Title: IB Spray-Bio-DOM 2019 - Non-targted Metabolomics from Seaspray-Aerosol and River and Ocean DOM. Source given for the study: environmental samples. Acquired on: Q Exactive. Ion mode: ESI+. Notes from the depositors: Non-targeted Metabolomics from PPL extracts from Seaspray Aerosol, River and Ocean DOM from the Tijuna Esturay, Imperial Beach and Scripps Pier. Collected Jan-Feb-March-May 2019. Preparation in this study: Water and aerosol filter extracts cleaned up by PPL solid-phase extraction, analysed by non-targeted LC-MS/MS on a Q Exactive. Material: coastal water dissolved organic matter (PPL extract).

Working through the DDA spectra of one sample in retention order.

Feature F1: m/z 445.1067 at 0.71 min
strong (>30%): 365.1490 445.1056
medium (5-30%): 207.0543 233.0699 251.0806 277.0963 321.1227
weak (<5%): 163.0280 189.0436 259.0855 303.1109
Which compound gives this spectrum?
Unknown.

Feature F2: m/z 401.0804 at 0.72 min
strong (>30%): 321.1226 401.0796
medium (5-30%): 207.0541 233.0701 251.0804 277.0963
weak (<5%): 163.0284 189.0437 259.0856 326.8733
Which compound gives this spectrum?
No annotation.

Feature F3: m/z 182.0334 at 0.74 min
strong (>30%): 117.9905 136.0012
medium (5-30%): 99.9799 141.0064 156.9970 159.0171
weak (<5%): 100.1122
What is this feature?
No confident match or formula.

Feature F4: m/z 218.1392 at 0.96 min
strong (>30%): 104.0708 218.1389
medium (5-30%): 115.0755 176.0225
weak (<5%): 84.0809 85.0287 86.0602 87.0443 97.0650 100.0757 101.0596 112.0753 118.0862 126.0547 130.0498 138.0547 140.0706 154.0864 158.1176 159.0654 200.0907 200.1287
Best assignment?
Composition C10H20NO4+; not identified further.
Assigned peaks: 218.1389 = C10H20NO4+ precursor; 200.1287 = C10H18NO3+ (loss of H2O); 159.0654 = C7H11O4+ (loss of C3H9N); 158.1176 = C8H16NO2+ (loss of C2H4O2); 154.0864 = C8H12NO2+ (loss of C2H8O2); 140.0706 = C7H10NO2+ (loss of C3H10O2); 138.0547 = C7H8NO2+ (loss of C3H12O2); 130.0498 = C5H8NO3+ (loss of C5H12O); 118.0862 = C5H12NO2+; 115.0755 = C6H11O2+; 112.0753 = C6H10NO+; 104.0708 = C4H10NO2+; 101.0596 = C5H9O2+; 100.0757 = C5H10NO+; 97.0650 = C6H9O+; 87.0443 = C4H7O2+; 86.0602 = C4H8NO+; 85.0287 = C4H5O2+; 84.0809 = C5H10N+

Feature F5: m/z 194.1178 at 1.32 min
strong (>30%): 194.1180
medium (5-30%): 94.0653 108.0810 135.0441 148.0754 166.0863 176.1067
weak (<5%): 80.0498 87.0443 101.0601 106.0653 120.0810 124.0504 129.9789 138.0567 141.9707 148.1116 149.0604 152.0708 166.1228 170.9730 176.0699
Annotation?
Composition C11H16NO2+; not identified further.
Assigned peaks: 194.1180 = C11H16NO2+ precursor; 176.1067 = C11H14NO+ (loss of H2O); 166.1228 = C10H16NO+ (loss of CO); 166.0863 = C9H12NO2+ (loss of C2H4); 152.0708 = C8H10NO2+ (loss of C3H6); 149.0604 = C9H9O2+ (loss of C2H7N); 148.1116 = C10H14N+ (loss of CH2O2); 148.0754 = C9H10NO+ (loss of C2H6O); 135.0441 = C8H7O2+ (loss of C3H9N); 120.0810 = C8H10N+ (loss of C3H6O2); 108.0810 = C7H10N+ (loss of C4H6O2); 106.0653 = C7H8N+ (loss of C4H8O2); 101.0601 = C5H9O2+ (loss of C6H7N); 94.0653 = C6H8N+; 87.0443 = C4H7O2+; 80.0498 = C5H6N+

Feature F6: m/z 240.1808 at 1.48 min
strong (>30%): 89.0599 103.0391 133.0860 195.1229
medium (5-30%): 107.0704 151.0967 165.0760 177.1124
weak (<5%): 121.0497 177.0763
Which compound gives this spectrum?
C10H26NO5+; most likely C10H22O5 as [M+NH4]+. No structure assigned. Class: Organooxygen compounds.
Assigned peaks: 195.1229 = C8H19O5+ (loss of C2H7N); 177.1124 = C8H17O4+ (loss of C2H9NO); 151.0967 = C6H15O4+ (loss of C4H11NO); 107.0704 = C4H11O3+; 103.0391 = C4H7O3+; 89.0599 = C4H9O2+
Candidates for C10H22O5 [M+NH4]+, with the chance of each: 3,6,9,12-Tetraoxatetradecan-1-ol, CCOCCOCCOCCOCCO 0.43; not listed 0.57

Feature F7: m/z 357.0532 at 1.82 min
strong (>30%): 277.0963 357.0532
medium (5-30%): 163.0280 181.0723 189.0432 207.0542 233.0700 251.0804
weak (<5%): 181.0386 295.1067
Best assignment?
Not annotated.

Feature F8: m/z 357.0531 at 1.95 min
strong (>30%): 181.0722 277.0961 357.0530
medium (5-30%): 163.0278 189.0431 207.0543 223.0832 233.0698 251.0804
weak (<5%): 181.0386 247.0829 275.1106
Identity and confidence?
Unassigned.
